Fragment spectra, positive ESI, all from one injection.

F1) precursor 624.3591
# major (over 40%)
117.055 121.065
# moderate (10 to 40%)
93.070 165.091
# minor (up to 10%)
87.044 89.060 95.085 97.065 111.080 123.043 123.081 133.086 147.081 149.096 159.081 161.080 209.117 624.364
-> Likely formula C29H50O13 ([M+NH4]+, ion C29H54NO13+). Class: Phenol ethers. Eluted at 488 s.
Annotated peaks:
  624.364: precursor
  209.117: C12H17O3+
  165.091: C10H13O2+
  161.080: C7H13O4+
  159.081: C11H11O+
  149.096: C10H13O+
  147.081: C10H11O+
  133.086: C6H13O3+
  121.065: C8H9O+
  117.055: C5H9O3+
  111.080: C7H11O+
  97.065: C6H9O+
  95.085: C7H11+
  93.070: C7H9+
  89.060: C4H9O2+
  87.044: C4H7O2+
Structure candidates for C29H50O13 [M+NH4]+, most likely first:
  COC(=O)COCCOCCOCCOCCOCCOCCOCCOCCOCCOCCOc1ccccc1, p=47%
  O=C(O)CCOCCOCCOCCOCCOCCOCCOCCOCCOCCOCCOc1ccccc1, p=12%
  not listed, p=41%

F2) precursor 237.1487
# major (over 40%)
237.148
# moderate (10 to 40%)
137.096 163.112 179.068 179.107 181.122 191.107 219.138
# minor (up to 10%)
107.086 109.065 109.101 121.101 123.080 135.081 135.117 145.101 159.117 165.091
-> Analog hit: Walleminone | C=C1CC(O)C(O)C(C)C(=O)CC2C1CC2(C)C | [M+H]+ | delta -16.0313 | -CH4. Likely C14H20O3, observed as [M+H]+. The link is tentative. Eluted at 594 s.
Annotated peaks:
  237.148: precursor
  219.138: C14H19O2+ (H2O lost)
  181.122: C11H17O2+ (C3H4O lost)
  179.107: C11H15O2+ (C3H6O lost)
  165.091: C10H13O2+ (C4H8O lost)
  163.112: C11H15O+ (C3H6O2 lost)
  159.117: C12H15+ (C2H6O3 lost)
  145.101: C11H13+ (C3H8O3 lost)
  137.096: C9H13O+
  135.117: C10H15+
  135.081: C9H11O+
  121.101: C9H13+
  109.101: C8H13+
  109.065: C7H9O+
  107.086: C8H11+

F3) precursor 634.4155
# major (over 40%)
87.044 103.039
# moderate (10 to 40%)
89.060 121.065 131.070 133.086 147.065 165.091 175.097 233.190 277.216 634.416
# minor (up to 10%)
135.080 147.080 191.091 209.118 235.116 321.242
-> Likely formula C32H56O11 ([M+NH4]+, ion C32H60NO11+). Class: Benzene and substituted derivatives. Eluted at 621 s.
Annotated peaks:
  634.416: precursor
  321.242: C20H33O3+
  277.216: C18H29O2+
  233.190: C16H25O+
  191.091: C8H15O5+
  175.097: C8H15O4+
  165.091: C10H13O2+
  147.080: C10H11O+
  147.065: C6H11O4+
  135.080: C9H11O+
  133.086: C6H13O3+
  131.070: C6H11O3+
  121.065: C8H9O+
  103.039: C4H7O3+
  89.060: C4H9O2+
  87.044: C4H7O2+
Structure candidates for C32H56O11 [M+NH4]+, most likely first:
  CC(C)(C)CC(C)(C)c1ccc(OCCOCCOCCOCCOCCOCCOCCOCCOCC(=O)O)cc1 (in silico), p=9%
  CCCCCCCCc1ccccc1OCCOCCOCCOCCOCCOCCOCCOCCOCC(=O)O, p=6%
  CCCCCCCCc1ccc(OCCOCCOCCOCCOCCOCCOCCOCCOCC(=O)O)cc1, p=3%
  not listed, p=82%

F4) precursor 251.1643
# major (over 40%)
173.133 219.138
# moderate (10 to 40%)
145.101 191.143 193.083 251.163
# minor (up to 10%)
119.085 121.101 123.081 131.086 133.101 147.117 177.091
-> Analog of Methyl jasmonate (CCC=CCC1C(=O)CCC1CC(=O)OC); mass difference +26.0157, +C2H2. Ion C15H23O3+, neutral C15H22O3. The formula is firmer than the structure. Eluted at 576 s.
Annotated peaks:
  251.163: precursor
  219.138: C14H19O2+ (CH4O lost)
  191.143: C13H19O+ (C2H4O2 lost)
  177.091: C11H13O2+ (C4H10O lost)
  173.133: C13H17+ (C2H6O3 lost)
  147.117: C11H15+
  145.101: C11H13+
  133.101: C10H13+
  131.086: C10H11+
  121.101: C9H13+
  119.085: C9H11+

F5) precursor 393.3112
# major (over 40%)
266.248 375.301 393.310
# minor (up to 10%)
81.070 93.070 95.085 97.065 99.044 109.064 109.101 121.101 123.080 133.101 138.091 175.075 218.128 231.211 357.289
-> Ion formula C23H41N2O3+; adduct and structure open. Eluted at 534 s.
Annotated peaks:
  393.310: precursor
  375.301: C23H39N2O2+ (H2O lost)
  357.289: C23H37N2O+ (2 H2O lost)
  266.248: C17H32NO+
  231.211: C17H27+
  175.075: C11H11O2+
  138.091: C8H12NO+
  133.101: C10H13+
  121.101: C9H13+
  109.101: C8H13+
  109.064: C7H9O+
  99.044: C5H7O2+
  97.065: C6H9O+
  95.085: C7H11+
  93.070: C7H9+
  81.070: C6H9+

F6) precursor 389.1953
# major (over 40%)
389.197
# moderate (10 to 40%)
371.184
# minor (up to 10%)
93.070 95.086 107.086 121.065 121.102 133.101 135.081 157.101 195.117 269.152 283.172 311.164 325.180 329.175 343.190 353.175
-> Ion formula C22H29O6+; adduct and structure open. Eluted at 467 s.
Annotated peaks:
  389.197: precursor
  371.184: C22H27O5+ (H2O lost)
  353.175: C22H25O4+ (2 H2O lost)
  343.190: C21H27O4+ (CH2O2 lost)
  329.175: C20H25O4+ (C2H4O2 lost)
  325.180: C21H25O3+ (CH2O2 + H2O lost)
  311.164: C20H23O3+ (C2H6O3 lost)
  195.117: C15H15+
  157.101: C12H13+
  135.081: C9H11O+
  133.101: C10H13+
  121.102: C9H13+
  121.065: C8H9O+
  107.086: C8H11+
  95.086: C7H11+
  93.070: C7H9+

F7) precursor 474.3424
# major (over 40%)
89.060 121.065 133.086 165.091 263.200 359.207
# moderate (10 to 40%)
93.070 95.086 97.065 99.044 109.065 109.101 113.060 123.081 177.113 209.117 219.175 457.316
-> Likely formula C25H44O7 ([M+NH4]+, ion C25H48NO7+). Class: Benzene and substituted derivatives. Eluted at 616 s.
Annotated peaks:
  457.316: C25H45O7+ (NH3 lost)
  359.207: C18H31O7+
  219.175: C15H23O+
  209.117: C12H17O3+
  165.091: C10H13O2+
  121.065: C8H9O+
  113.060: C6H9O2+
  109.101: C8H13+
  109.065: C7H9O+
  99.044: C5H7O2+
  97.065: C6H9O+
  95.086: C7H11+
  93.070: C7H9+

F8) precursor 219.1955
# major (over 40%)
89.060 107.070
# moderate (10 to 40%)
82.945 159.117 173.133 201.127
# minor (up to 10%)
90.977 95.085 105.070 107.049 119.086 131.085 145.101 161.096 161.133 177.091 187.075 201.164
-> Likely formula C12H26O3 ([M+H]+, ion C12H27O3+). Eluted at 569 s.
Annotated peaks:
  107.070: C4H11O3+
  95.085: C7H11+

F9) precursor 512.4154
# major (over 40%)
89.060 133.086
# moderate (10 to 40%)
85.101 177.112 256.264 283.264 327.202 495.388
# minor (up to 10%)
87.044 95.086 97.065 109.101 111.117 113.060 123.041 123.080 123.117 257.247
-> Ion formula C26H58NO8+; adduct and structure open. Class: Organooxygen compounds. Eluted at 653 s.
Annotated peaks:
  495.388: C26H55O8+ (NH3 lost)
  327.202: C14H31O8+
  257.247: C16H33O2+
  256.264: C16H34NO+
  177.112: C8H17O4+
  133.086: C6H13O3+
  123.117: C9H15+
  113.060: C6H9O2+
  111.117: C8H15+
  109.101: C8H13+
  97.065: C6H9O+
  95.086: C7H11+
  89.060: C4H9O2+
  87.044: C4H7O2+
  85.101: C6H13+

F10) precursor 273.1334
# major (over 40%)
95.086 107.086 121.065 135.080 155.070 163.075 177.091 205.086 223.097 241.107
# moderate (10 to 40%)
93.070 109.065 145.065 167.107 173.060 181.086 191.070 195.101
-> Likely formula C13H20O6 ([M+H]+, ion C13H21O6+). Eluted at 430 s.
Annotated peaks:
  241.107: C12H17O5+ (CH4O lost)
  223.097: C12H15O4+ (CH6O2 lost)
  205.086: C12H13O3+ (CH8O3 lost)
  195.101: C11H15O3+ (C2H6O3 lost)
  191.070: C11H11O3+ (C2H10O3 lost)
  181.086: C10H13O3+ (C3H8O3 lost)
  177.091: C11H13O2+ (C2H8O4 lost)
  173.060: C11H9O2+
  167.107: C10H15O2+
  163.075: C10H11O2+
  155.070: C8H11O3+
  145.065: C10H9O+
  135.080: C9H11O+
  121.065: C8H9O+
  109.065: C7H9O+
  107.086: C8H11+
  95.086: C7H11+
  93.070: C7H9+

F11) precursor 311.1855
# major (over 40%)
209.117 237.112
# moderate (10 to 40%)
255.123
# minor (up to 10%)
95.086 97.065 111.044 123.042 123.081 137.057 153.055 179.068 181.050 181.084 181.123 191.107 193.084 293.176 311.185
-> Tentative composition C17H27O5+. Eluted at 556 s.
Annotated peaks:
  311.185: precursor
  293.176: C17H25O4+ (H2O lost)
  255.123: C13H19O5+ (C4H8 lost)
  237.112: C13H17O4+ (C4H10O lost)
  209.117: C12H17O3+
  191.107: C12H15O2+
  181.050: C9H9O4+
  153.055: C8H9O3+
  111.044: C6H7O2+

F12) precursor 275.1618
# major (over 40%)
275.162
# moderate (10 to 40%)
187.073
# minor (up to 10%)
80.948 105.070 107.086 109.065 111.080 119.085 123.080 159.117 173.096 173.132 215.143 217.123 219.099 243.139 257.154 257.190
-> Likely formula C15H24O3 ([M+Na]+, ion C15H24NaO3+). Eluted at 603 s.
Annotated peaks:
  275.162: precursor
  219.099: C11H16NaO3+ (C4H8 lost)
  215.143: C15H19O+ (H5NaO2 lost)
  187.073: C10H12NaO2+ (C5H12O lost)
  173.132: C13H17+
  173.096: C12H13O+
  159.117: C12H15+
  119.085: C9H11+
  111.080: C7H11O+
  109.065: C7H9O+
  107.086: C8H11+
  105.070: C8H9+

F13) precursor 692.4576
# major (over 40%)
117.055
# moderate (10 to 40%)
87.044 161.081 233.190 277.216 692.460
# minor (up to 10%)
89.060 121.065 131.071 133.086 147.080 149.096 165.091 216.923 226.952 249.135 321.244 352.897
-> Likely formula C35H62O12 ([M+NH4]+, ion C35H66NO12+). Class: Benzene and substituted derivatives. Eluted at 640 s.
Annotated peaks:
  692.460: precursor
  277.216: C18H29O2+
  233.190: C16H25O+
  165.091: C10H13O2+
  161.081: C7H13O4+
  147.080: C10H11O+
  121.065: C8H9O+
  117.055: C5H9O3+
  89.060: C4H9O2+
  87.044: C4H7O2+
Structure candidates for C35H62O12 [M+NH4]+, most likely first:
  COC(=O)COCCOCCOCCOCCOCCOCCOCCOCCOCCOc1ccc(C(C)(C)CC(C)(C)C)cc1 (in silico), p=20%
  CCCCCCCCc1ccc(OCCOCCOCCOCCOCCOCCOCCOCCOCCOCC(=O)OC)cc1, p=6%
  not listed, p=74%

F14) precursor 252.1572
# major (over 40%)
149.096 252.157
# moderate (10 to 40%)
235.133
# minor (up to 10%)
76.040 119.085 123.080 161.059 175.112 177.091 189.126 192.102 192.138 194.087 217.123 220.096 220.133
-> Likely formula C12H23NO3 ([M+Na]+, ion C12H23NNaO3+). Class: Fatty Acyls. This ion alone may not settle the call. Eluted at 447 s.
Annotated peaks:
  252.157: precursor
  192.138: C12H18NO+ (H5NaO2 lost)
  149.096: C10H13O+
  76.040: C2H6NO2+

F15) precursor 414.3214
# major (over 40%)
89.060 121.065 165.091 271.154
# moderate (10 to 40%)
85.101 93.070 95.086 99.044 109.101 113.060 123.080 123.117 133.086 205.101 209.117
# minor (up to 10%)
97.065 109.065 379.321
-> Ion formula C23H44NO5+; adduct and structure open. Eluted at 645 s.
Annotated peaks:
  271.154: C14H23O5+
  209.117: C12H17O3+
  165.091: C10H13O2+
  123.117: C9H15+
  121.065: C8H9O+
  113.060: C6H9O2+
  109.101: C8H13+
  109.065: C7H9O+
  99.044: C5H7O2+
  97.065: C6H9O+
  95.086: C7H11+
  93.070: C7H9+
  85.101: C6H13+

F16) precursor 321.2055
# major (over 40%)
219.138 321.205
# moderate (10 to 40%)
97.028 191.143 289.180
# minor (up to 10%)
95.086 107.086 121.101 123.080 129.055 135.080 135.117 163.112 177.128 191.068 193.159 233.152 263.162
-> Likely formula C19H28O4 ([M+H]+, ion C19H29O4+). Eluted at 610 s.
Annotated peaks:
  321.205: precursor
  289.180: C18H25O3+ (CH4O lost)
  219.138: C14H19O2+
  193.159: C13H21O+
  191.143: C13H19O+
  177.128: C12H17O+
  135.117: C10H15+
  135.080: C9H11O+
  129.055: C6H9O3+
  97.028: C5H5O2+
  95.086: C7H11+

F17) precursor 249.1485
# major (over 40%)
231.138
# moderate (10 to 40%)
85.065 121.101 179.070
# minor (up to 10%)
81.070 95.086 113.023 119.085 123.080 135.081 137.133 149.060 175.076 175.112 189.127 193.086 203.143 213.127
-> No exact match. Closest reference: 9a-hydroxy-3,4a,5-trimethyl-5,6,7,8,8a,9-hexahydro-4H-benzo[f][1]benzofuran-2-one, CC1=C2CC3(C)C(C)CCCC3CC2(O)OC1=O ([M+H-H2O]+ 233.1536), shifted by +15.9949 (+O). Ion formula C15H21O3+. The scaffold is a hypothesis. Eluted at 586 s.
Annotated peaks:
  231.138: C15H19O2+ (H2O lost)
  213.127: C15H17O+ (2 H2O lost)
  203.143: C14H19O+ (CH2O2 lost)
  193.086: C11H13O3+ (C4H8 lost)
  179.070: C10H11O3+ (C5H10 lost)
  175.112: C12H15O+ (C3H6O2 lost)
  175.076: C11H11O2+ (C4H10O lost)
  149.060: C9H9O2+
  135.081: C9H11O+
  121.101: C9H13+
  119.085: C9H11+
  95.086: C7H11+
  85.065: C5H9O+
  81.070: C6H9+

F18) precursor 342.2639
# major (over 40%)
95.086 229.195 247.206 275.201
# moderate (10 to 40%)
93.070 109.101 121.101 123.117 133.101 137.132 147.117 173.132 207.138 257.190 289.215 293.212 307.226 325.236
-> Ion formula C19H36NO4+; adduct and structure open. Eluted at 610 s.
Annotated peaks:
  325.236: C19H33O4+ (NH3 lost)
  307.226: C19H31O3+ (H2O + NH3 lost)
  293.212: C18H29O3+ (CH7NO lost)
  289.215: C19H29O2+ (2 H2O + NH3 lost)
  275.201: C18H27O2+ (CH9NO2 lost)
  257.190: C18H25O+ (CH11NO3 lost)
  247.206: C17H27O+ (C2H9NO3 lost)
  229.195: C17H25+
  173.132: C13H17+
  147.117: C11H15+
  137.132: C10H17+
  133.101: C10H13+
  123.117: C9H15+
  121.101: C9H13+
  109.101: C8H13+
  95.086: C7H11+
  93.070: C7H9+

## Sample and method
Source given for the study: environmental samples
MS platform: Q Exactive
Setting: dark incubation experiment
Material: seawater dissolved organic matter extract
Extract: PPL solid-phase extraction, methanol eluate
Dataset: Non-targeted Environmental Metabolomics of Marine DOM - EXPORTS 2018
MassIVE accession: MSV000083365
